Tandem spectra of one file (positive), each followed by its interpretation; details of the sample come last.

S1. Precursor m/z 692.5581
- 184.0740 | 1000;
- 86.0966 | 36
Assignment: [M+H]+ of PC O-30:0, C38H78NO7P. (p = 1.00). RT = 9.7 min Energy setting: 27.5.
Annotated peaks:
184.0740: C5H15NO4P+

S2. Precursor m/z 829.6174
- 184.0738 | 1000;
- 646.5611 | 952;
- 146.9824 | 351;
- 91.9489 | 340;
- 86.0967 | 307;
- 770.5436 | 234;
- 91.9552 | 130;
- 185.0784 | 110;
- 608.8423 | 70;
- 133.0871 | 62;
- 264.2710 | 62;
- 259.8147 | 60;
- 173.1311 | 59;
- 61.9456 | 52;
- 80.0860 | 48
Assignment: Composition C47H87N2NaO6P+; not identified further. Likely class: Sphingolipids. (p = 0.97). RT = 10.0 min Energy setting: 27.5.
Annotated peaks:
86.0967: C5H12N+
146.9824: C2H5NaO4P+
264.2710: C18H34N+
770.5436: C44H78NNaO6P+ (C3H9N lost)

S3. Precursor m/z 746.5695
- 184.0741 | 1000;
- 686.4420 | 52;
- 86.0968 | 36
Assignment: C41H81NO8P+; most likely C41H80NO8P as [M+H]+. No structure assigned. Likely class: Glycerophospholipids. (p = 0.97). RT = 10.0 min Energy setting: 27.5.
Annotated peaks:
184.0741: C5H15NO4P+

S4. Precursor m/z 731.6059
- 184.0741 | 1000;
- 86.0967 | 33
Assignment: Composition C41H84N2O6P+; not identified further. Likely class: Sphingolipids. (p = 1.00). RT = 10.3 min Energy setting: 27.5.
Annotated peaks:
184.0741: C5H15NO4P+

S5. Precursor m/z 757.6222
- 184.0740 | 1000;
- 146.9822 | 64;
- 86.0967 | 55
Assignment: [M+H]+ of SM 38:2;O2, C43H85N2O6P. (p = 0.95). RT = 10.5 min Energy setting: 27.5.
Annotated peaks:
86.0967: C5H12N+
184.0740: C5H15NO4P+

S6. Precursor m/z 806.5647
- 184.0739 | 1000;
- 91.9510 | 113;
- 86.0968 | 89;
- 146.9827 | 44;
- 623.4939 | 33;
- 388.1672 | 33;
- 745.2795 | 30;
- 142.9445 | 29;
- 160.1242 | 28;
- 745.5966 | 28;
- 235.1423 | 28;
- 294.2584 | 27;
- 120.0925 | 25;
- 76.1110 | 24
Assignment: C46H81NO8P+; most likely C46H80NO8P as [M+H]+. No structure assigned. Likely class: Glycerophospholipids. (p = 0.97). RT = 11.1 min Energy setting: 27.5.
Annotated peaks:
86.0968: C5H12N+
184.0739: C5H15NO4P+

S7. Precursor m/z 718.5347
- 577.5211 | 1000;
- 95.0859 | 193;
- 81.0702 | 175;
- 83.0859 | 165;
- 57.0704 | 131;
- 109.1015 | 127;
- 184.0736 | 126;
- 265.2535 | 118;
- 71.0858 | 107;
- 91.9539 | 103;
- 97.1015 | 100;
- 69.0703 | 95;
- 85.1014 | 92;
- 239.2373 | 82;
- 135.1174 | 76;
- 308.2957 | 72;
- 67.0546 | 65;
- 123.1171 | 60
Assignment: Composition C39H77NO8P+; not identified further. (p = 1.00). RT = 11.1 min Energy setting: 27.5.
Annotated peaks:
57.0704: C4H9+
67.0546: C5H7+
69.0703: C5H9+
71.0858: C5H11+
81.0702: C6H9+
83.0859: C6H11+
85.1014: C6H13+
95.0859: C7H11+
97.1015: C7H13+
109.1015: C8H13+
123.1171: C9H15+
135.1174: C10H15+
184.0736: C5H15NO4P+
239.2373: C16H31O+
265.2535: C18H33O+
308.2957: C20H38NO+
577.5211: C37H69O4+ (C2H8NO4P lost)

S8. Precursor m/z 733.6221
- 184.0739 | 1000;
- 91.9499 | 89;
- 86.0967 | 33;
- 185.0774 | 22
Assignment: Fragments are those of a sphingomyelin. Mass fits SM 36:0;O2, C41H85N2O6P, as [M+H]+. Only the total of carbons and double bonds is known. RT = 11.3 min Energy setting: 27.5.
Annotated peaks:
184.0739: C5H15NO4P+

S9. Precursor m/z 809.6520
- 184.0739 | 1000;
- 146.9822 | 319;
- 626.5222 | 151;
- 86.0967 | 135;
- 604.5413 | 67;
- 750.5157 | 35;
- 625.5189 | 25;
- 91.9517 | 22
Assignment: [M+H]+ of SM 42:4;O2, C47H89N2O6P. Another ion of the same compound would help confirm this. (p = 0.91). RT = 11.6 min Energy setting: 27.5.
Annotated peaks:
86.0967: C5H12N+
184.0739: C5H15NO4P+

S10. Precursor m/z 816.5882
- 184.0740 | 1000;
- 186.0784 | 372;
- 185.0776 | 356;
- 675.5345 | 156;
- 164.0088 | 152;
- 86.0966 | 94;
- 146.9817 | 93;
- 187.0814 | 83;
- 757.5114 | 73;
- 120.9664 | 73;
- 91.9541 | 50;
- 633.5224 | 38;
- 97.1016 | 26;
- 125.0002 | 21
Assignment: Composition C46H84NNaO7P+; not identified further. Likely class: Glycerophospholipids. Another ion of the same compound would help confirm this. (p = 0.92). RT = 12.1 min Energy setting: 27.5.
Annotated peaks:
86.0966: C5H12N+
146.9817: C2H5NaO4P+
164.0088: C2H8NNaO4P+
757.5114: C43H75NaO7P+ (C3H9N lost)

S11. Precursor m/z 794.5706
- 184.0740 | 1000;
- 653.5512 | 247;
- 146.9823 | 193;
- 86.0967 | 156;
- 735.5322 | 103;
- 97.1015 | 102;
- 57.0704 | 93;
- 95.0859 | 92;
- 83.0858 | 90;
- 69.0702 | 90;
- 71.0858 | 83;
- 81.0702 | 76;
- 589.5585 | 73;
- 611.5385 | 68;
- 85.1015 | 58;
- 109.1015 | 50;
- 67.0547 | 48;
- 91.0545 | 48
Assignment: Composition C43H82NNaO8P+; not identified further. Likely class: Glycerophospholipids. Another ion of the same compound would help confirm this. (p = 0.91). RT = 12.2 min Energy setting: 27.5.
Annotated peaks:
57.0704: C4H9+
67.0547: C5H7+
69.0702: C5H9+
71.0858: C5H11+
81.0702: C6H9+
83.0858: C6H11+
85.1015: C6H13+
86.0967: C5H12N+
91.0545: C7H7+
95.0859: C7H11+
97.1015: C7H13+
109.1015: C8H13+
146.9823: C2H5NaO4P+

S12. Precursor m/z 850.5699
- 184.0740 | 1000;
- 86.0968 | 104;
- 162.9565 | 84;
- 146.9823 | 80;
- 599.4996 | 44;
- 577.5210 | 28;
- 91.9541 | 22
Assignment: [M+K]+ of PC 38:3, C46H86NO8P. Another ion of the same compound would help confirm this. (p = 0.91). RT = 12.3 min Energy setting: 27.5.
Annotated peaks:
86.0968: C5H12N+
162.9565: C2H5KO4P+

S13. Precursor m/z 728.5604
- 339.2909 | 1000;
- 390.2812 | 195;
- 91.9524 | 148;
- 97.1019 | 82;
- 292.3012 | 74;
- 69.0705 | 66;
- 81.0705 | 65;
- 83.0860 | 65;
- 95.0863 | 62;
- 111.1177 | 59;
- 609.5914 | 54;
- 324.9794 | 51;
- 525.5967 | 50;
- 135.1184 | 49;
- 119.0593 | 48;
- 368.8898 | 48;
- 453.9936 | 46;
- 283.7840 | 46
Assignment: C41H79NO7P+; most likely C41H78NO7P as [M+H]+. No structure assigned. Likely class: Glycerophospholipids. (p = 0.93). RT = 12.3 min Energy setting: 27.5.
Annotated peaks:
69.0705: C5H9+
81.0705: C6H9+
83.0860: C6H11+
95.0863: C7H11+
97.1019: C7H13+
111.1177: C8H15+
135.1184: C10H15+
292.3012: C20H38N+
339.2909: C21H39O3+

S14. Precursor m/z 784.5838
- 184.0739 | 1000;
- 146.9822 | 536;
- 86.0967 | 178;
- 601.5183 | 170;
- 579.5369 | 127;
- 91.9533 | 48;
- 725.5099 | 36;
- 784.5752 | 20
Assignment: Composition C42H84NNaO8P+; not identified further. Likely class: Glycerophospholipids. Another ion of the same compound would help confirm this. (p = 0.98). RT = 12.6 min Energy setting: 27.5.
Annotated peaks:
86.0967: C5H12N+
146.9822: C2H5NaO4P+

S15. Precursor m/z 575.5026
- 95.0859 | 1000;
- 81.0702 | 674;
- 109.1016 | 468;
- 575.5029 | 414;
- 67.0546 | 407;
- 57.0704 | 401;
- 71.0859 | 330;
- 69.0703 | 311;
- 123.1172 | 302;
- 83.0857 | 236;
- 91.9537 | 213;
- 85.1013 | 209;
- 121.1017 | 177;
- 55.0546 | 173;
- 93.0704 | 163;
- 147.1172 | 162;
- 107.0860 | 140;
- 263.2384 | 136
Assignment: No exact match. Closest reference: DG 34:1 ([M+H-H2O]+ 577.5190), shifted by -2.0157 (-H2). 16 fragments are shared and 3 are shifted. Ion formula C37H67O4+. The link is tentative. RT = 12.8 min Energy setting: 27.5.
Annotated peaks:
55.0546: C4H7+
57.0704: C4H9+
67.0546: C5H7+
69.0703: C5H9+
71.0859: C5H11+
81.0702: C6H9+
83.0857: C6H11+
85.1013: C6H13+
93.0704: C7H9+
95.0859: C7H11+
107.0860: C8H11+
109.1016: C8H13+
121.1017: C9H13+
123.1172: C9H15+
147.1172: C11H15+
263.2384: C18H31O+
575.5029: precursor

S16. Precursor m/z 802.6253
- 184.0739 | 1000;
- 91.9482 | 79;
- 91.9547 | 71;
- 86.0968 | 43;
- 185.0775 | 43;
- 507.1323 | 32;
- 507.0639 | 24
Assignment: C45H89NO8P+; most likely C45H88NO8P as [M+H]+. No structure assigned. (p = 0.94). RT = 13.0 min Energy setting: 27.5.
Annotated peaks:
86.0968: C5H12N+
184.0739: C5H15NO4P+

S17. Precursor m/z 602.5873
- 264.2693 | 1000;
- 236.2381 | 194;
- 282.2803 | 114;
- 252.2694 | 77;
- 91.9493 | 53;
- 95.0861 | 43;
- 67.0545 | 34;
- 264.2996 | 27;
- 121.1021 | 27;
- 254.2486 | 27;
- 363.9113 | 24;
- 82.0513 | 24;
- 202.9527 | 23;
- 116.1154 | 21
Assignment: Fragments are those of a ceramide. Mass fits Cer 18:1;O2/22:1, C40H77NO3, as [M+H-H2O]+. Double-bond positions are not determined. RT = 13.2 min Energy setting: 27.5.
Annotated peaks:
95.0861: C7H11+
236.2381: C16H30N+
252.2694: C17H34N+
264.2693: C18H34N+
282.2803: C18H36NO+

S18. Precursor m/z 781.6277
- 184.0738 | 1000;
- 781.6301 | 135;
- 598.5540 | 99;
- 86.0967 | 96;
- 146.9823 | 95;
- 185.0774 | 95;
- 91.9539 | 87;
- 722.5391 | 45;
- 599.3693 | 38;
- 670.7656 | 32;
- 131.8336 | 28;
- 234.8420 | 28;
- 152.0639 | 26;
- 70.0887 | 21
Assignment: Composition C43H87N2NaO6P+; not identified further. Likely class: Sphingolipids. (p = 0.96). RT = 13.3 min Energy setting: 27.5.
Annotated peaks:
86.0967: C5H12N+
146.9823: C2H5NaO4P+
781.6301: precursor

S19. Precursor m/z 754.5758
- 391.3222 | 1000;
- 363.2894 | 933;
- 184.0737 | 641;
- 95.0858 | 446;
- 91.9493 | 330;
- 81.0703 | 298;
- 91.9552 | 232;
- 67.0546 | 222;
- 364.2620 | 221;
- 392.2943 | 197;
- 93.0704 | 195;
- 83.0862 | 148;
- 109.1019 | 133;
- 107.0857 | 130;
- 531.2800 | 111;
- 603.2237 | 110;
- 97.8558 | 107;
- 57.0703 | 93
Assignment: Composition C43H81NO7P+; not identified further. Likely class: Glycerophospholipids. (p = 0.99). RT = 13.4 min Energy setting: 27.5.
Annotated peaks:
57.0703: C4H9+
67.0546: C5H7+
81.0703: C6H9+
83.0862: C6H11+
93.0704: C7H9+
95.0858: C7H11+
107.0857: C8H11+
109.1019: C8H13+
184.0737: C5H15NO4P+
363.2894: C23H39O3+
391.3222: C25H43O3+

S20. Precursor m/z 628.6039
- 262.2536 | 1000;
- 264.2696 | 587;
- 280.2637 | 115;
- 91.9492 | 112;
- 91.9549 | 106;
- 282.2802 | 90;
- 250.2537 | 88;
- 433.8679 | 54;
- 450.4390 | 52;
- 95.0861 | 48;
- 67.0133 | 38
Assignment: Lipid: Cer 42:3;O2 (C42H79NO3, [M+H-H2O]+). Only the total of carbons and double bonds is known. RT = 13.6 min Energy setting: 27.5.
Annotated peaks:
95.0861: C7H11+
250.2537: C17H32N+
262.2536: C18H32N+
264.2696: C18H34N+
280.2637: C18H34NO+
282.2802: C18H36NO+

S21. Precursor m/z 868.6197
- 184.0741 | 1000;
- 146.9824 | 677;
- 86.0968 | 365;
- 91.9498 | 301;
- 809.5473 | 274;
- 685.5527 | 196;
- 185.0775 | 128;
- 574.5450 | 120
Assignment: Composition C50H88NNaO7P+; not identified further. Likely class: Glycerophospholipids. Another ion of the same compound would help confirm this. (p = 0.97). RT = 13.8 min Energy setting: 27.5.
Annotated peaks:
86.0968: C5H12N+
146.9824: C2H5NaO4P+
809.5473: C47H79NaO7P+ (C3H9N lost)

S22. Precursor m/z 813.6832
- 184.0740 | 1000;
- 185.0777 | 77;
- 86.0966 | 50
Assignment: C47H94N2O6P+; most likely C47H93N2O6P as [M+H]+. No structure assigned. Likely class: Sphingolipids. (p = 0.97). RT = 13.9 min Energy setting: 27.5.
Annotated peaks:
86.0966: C5H12N+
184.0740: C5H15NO4P+

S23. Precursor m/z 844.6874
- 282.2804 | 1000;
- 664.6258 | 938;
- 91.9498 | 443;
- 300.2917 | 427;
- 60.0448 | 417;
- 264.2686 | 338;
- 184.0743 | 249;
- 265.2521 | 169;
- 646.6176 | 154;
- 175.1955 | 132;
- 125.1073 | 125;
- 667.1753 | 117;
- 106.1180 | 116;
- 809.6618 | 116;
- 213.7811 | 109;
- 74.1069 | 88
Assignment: C48H94NO10+; most likely C48H93NO10 as [M+H]+. No structure assigned. Likely class: Sphingolipids. (p = 0.96). RT = 13.9 min Energy setting: 27.5.
Annotated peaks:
60.0448: C2H6NO+
264.2686: C18H34N+
265.2521: C18H33O+
282.2804: C18H36NO+
300.2917: C18H38NO2+
646.6176: C42H80NO3+ (C6H14O7 lost)
664.6258: C42H82NO4+ (C6H12O6 lost)

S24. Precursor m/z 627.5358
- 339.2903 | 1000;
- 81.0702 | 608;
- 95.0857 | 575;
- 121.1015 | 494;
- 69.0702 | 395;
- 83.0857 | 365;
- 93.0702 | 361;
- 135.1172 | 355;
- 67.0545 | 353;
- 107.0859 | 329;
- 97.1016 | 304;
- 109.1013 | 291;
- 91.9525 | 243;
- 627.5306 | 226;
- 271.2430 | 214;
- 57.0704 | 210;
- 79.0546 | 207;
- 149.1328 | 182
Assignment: C41H71O4+; most likely C41H72O5 as [M+H-H2O]+. No structure assigned. (p = 0.96). RT = 14.0 min Energy setting: 27.5.
Annotated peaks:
57.0704: C4H9+
67.0545: C5H7+
69.0702: C5H9+
79.0546: C6H7+
81.0702: C6H9+
83.0857: C6H11+
93.0702: C7H9+
95.0857: C7H11+
97.1016: C7H13+
107.0859: C8H11+
109.1013: C8H13+
121.1015: C9H13+
135.1172: C10H15+
149.1328: C11H17+
271.2430: C20H31+
339.2903: C21H39O3+
627.5306: precursor

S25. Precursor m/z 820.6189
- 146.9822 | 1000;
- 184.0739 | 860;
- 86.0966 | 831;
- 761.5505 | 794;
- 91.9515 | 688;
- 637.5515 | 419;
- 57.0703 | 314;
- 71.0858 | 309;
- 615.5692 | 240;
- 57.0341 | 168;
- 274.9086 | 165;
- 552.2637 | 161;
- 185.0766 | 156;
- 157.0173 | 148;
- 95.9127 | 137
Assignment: [M+Na]+ of PC O-38:3, C46H88NO7P. Another ion of the same compound would help confirm this. (p = 0.93). RT = 14.0 min Energy setting: 27.5.
Annotated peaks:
57.0341: C3H5O+
57.0703: C4H9+
71.0858: C5H11+
86.0966: C5H12N+
146.9822: C2H5NaO4P+
761.5505: C43H79NaO7P+ (C3H9N lost)

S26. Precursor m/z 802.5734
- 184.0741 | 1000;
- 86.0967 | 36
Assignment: Composition C45H82NNaO7P+; not identified further. Likely class: Glycerophospholipids. Another ion of the same compound would help confirm this. (p = 0.93). RT = 14.1 min Energy setting: 27.5.

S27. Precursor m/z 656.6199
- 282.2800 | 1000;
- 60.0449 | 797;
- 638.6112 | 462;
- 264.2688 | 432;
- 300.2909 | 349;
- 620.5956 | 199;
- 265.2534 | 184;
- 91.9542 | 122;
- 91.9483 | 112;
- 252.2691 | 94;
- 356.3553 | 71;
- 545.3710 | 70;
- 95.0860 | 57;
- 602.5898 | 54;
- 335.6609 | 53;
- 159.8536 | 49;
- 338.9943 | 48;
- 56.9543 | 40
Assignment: Composition C40H82NO5+; not identified further. (p = 1.00). RT = 14.1 min Energy setting: 27.5.
Annotated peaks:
60.0449: C2H6NO+
95.0860: C7H11+
252.2691: C17H34N+
264.2688: C18H34N+
265.2534: C18H33O+
282.2800: C18H36NO+
300.2909: C18H38NO2+
356.3553: C22H46NO2+
602.5898: C40H76NO2+ (3 H2O lost)
620.5956: C40H78NO3+ (2 H2O lost)
638.6112: C40H80NO4+ (H2O lost)

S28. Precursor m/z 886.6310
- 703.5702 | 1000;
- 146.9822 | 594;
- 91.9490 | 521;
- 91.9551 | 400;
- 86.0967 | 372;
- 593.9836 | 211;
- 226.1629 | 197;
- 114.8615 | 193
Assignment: [M+Na]+ of PC 42:5, C50H90NO8P. Another ion of the same compound would help confirm this. (p = 0.92). RT = 14.1 min Energy setting: 27.5.
Annotated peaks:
86.0967: C5H12N+
146.9822: C2H5NaO4P+

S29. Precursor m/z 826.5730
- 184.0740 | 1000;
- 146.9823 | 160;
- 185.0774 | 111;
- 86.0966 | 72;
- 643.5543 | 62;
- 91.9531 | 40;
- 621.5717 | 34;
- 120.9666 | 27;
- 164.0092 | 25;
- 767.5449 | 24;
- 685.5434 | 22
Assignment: Composition C47H82NNaO7P+; not identified further. Likely class: Glycerophospholipids. Another ion of the same compound would help confirm this. (p = 0.92). RT = 14.2 min Energy setting: 27.5.
Annotated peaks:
86.0966: C5H12N+
146.9823: C2H5NaO4P+

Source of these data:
Source: Mus musculus
Mass spectrometer: Thermo Q Exactive Orbitrap
Material: blood plasma
Treatment: dimethyl fumarate
Medium: linoleic acid-enriched diet
Sample metadata: diet: LA; sample source: Plasma; chromatography: Reversed phase; Thermo Acclaim C30 (150 x 2.1mm,3um)
Title: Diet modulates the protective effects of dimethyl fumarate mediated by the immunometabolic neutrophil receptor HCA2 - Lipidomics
